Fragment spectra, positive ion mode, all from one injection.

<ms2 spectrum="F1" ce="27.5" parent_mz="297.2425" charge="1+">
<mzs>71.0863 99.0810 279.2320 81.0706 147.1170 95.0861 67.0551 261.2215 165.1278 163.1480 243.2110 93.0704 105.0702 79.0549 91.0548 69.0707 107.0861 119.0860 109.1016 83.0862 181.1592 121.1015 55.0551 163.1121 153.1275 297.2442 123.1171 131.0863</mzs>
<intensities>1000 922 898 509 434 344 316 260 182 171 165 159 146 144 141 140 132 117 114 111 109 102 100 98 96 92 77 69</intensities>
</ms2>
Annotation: Composition C18H33O3+; not identified further.
Fragment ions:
  55.0551 C4H7+
  67.0551 C5H7+
  69.0707 C5H9+
  71.0863 C5H11+
  79.0549 C6H7+
  81.0706 C6H9+
  83.0862 C6H11+
  91.0548 C7H7+
  93.0704 C7H9+
  95.0861 C7H11+
  99.0810 C6H11O+
  105.0702 C8H9+
  107.0861 C8H11+
  109.1016 C8H13+
  119.0860 C9H11+
  121.1015 C9H13+
  123.1171 C9H15+
  131.0863 C10H11+
  147.1170 C11H15+
  153.1275 C10H17O+
  163.1121 C11H15O+
  163.1480 C12H19+
  165.1278 C11H17O+
  181.1592 C12H21O+
  243.2110 C18H27+
  261.2215 C18H29O+
  279.2320 C18H31O2+
  297.2442 C18H33O3+ (precursor)

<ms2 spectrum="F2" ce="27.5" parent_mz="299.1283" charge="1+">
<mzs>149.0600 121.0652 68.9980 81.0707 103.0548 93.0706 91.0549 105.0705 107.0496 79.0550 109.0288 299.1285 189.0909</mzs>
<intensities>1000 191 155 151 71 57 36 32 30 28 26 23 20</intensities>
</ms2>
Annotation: Ion C18H19O4+, likely [M+H]+ of C18H18O4; structure open.
Possible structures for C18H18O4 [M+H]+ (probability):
  2',4'-Dihydroxy-3,7':4,8'-diepoxylign-7-ene, CC=Cc1ccc2c(c1)OC(c1ccc(O)cc1O)C(C)O2 (0.07)
  CC(CC1=CC(=O)C(=O)C=C1)C(C)CC1=CC(=O)C(=O)C=C1 (0.05)
  none of these (0.88)
Fragment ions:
  68.9980 C3HO2+
  81.0707 C6H9+
  93.0706 C7H9+
  103.0548 C8H7+
  121.0652 C8H9O+
  149.0600 C9H9O2+
  299.1285 C18H19O4+ (precursor)

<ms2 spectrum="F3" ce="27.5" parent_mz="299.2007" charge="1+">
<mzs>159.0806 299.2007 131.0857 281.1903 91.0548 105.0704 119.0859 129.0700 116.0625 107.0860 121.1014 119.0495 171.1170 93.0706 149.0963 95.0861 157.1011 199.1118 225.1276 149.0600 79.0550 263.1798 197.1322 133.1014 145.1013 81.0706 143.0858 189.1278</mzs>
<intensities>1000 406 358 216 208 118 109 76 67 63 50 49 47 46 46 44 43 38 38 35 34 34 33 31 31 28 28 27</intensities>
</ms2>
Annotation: Composition C20H27O2+; not identified further.
Fragment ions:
  91.0548 C7H7+
  93.0706 C7H9+
  95.0861 C7H11+
  105.0704 C8H9+
  107.0860 C8H11+
  119.0495 C8H7O+
  119.0859 C9H11+
  121.1014 C9H13+
  129.0700 C10H9+
  131.0857 C10H11+
  149.0963 C10H13O+
  157.1011 C12H13+
  159.0806 C11H11O+
  171.1170 C13H15+
  281.1903 C20H25O+
  299.2007 C20H27O2+ (precursor)

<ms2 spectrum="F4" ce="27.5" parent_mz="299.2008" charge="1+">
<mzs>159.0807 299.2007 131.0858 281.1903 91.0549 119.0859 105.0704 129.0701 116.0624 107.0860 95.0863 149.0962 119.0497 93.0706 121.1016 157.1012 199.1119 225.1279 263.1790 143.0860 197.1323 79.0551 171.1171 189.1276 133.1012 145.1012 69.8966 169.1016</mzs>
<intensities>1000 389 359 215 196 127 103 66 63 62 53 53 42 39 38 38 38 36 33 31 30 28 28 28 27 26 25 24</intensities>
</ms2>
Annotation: Composition C20H27O2+; not identified further.
Fragment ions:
  91.0549 C7H7+
  95.0863 C7H11+
  105.0704 C8H9+
  107.0860 C8H11+
  119.0497 C8H7O+
  119.0859 C9H11+
  129.0701 C10H9+
  131.0858 C10H11+
  149.0962 C10H13O+
  159.0807 C11H11O+
  281.1903 C20H25O+
  299.2007 C20H27O2+ (precursor)

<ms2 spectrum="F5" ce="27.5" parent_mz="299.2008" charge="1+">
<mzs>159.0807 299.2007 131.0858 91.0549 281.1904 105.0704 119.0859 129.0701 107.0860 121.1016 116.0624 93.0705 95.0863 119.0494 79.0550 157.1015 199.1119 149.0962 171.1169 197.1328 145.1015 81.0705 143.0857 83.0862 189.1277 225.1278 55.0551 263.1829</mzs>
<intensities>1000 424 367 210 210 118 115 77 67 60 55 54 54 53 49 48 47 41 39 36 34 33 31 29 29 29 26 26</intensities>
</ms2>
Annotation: Composition C20H27O2+; not identified further.
Fragment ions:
  79.0550 C6H7+
  91.0549 C7H7+
  93.0705 C7H9+
  95.0863 C7H11+
  105.0704 C8H9+
  107.0860 C8H11+
  119.0494 C8H7O+
  119.0859 C9H11+
  121.1016 C9H13+
  129.0701 C10H9+
  131.0858 C10H11+
  149.0962 C10H13O+
  157.1015 C12H13+
  159.0807 C11H11O+
  199.1119 C14H15O+
  281.1904 C20H25O+
  299.2007 C20H27O2+ (precursor)

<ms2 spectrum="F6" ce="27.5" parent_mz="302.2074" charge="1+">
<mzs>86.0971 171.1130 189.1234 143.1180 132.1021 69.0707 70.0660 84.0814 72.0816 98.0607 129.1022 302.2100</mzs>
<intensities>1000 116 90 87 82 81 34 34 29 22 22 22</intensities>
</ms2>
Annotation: Ion C14H28N3O4+, likely [M+H]+ of C14H27N3O4; structure open.
Fragment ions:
  69.0707 C5H9+
  86.0971 C5H12N+
  132.1021 C6H14NO2+
  143.1180 C7H15N2O+
  171.1130 C8H15N2O2+
  189.1234 C8H17N2O3+
  302.2100 C14H28N3O4+ (precursor)

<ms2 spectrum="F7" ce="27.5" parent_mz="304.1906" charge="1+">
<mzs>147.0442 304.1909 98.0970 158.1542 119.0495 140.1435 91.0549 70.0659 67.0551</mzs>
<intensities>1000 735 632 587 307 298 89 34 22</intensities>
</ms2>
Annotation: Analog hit: Thesinine | O=C(C=Cc1ccc(O)cc1)OCC1CCN2CCCC12 | [M+H]+ | delta +16.0313 | +CH4. Ion C18H26NO3+, neutral C18H25NO3. Treat the relationship as a lead only. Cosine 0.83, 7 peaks.
Fragment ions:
  67.0551 C5H7+
  70.0659 C4H8N+
  91.0549 C7H7+
  98.0970 C6H12N+
  119.0495 C8H7O+
  140.1435 C9H18N+
  147.0442 C9H7O2+
  158.1542 C9H20NO+
  304.1909 C18H26NO3+ (precursor)

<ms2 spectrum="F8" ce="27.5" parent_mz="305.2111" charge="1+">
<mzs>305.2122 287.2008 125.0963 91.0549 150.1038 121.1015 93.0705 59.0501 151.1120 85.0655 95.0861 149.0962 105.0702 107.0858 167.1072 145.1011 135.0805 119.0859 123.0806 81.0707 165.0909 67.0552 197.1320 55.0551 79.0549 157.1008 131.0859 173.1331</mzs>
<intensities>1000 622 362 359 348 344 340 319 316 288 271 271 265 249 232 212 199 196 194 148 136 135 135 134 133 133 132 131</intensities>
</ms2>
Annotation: Composition C19H29O3+; not identified further.
Fragment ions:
  55.0551 C4H7+
  59.0501 C3H7O+
  67.0552 C5H7+
  79.0549 C6H7+
  81.0707 C6H9+
  85.0655 C5H9O+
  91.0549 C7H7+
  93.0705 C7H9+
  95.0861 C7H11+
  105.0702 C8H9+
  107.0858 C8H11+
  119.0859 C9H11+
  121.1015 C9H13+
  123.0806 C8H11O+
  125.0963 C8H13O+
  131.0859 C10H11+
  135.0805 C9H11O+
  145.1011 C11H13+
  149.0962 C10H13O+
  150.1038 C10H14O+•
  151.1120 C10H15O+
  157.1008 C12H13+
  165.0909 C10H13O2+
  167.1072 C10H15O2+
  173.1331 C13H17+
  287.2008 C19H27O2+
  305.2122 C19H29O3+ (precursor)

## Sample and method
Species named by the depositors: Sedum alfredii
Mass spectrometer: Q Exactive
Dataset: Reference metabolome of Sedum alfredii, several tissues, redundant spectra removed
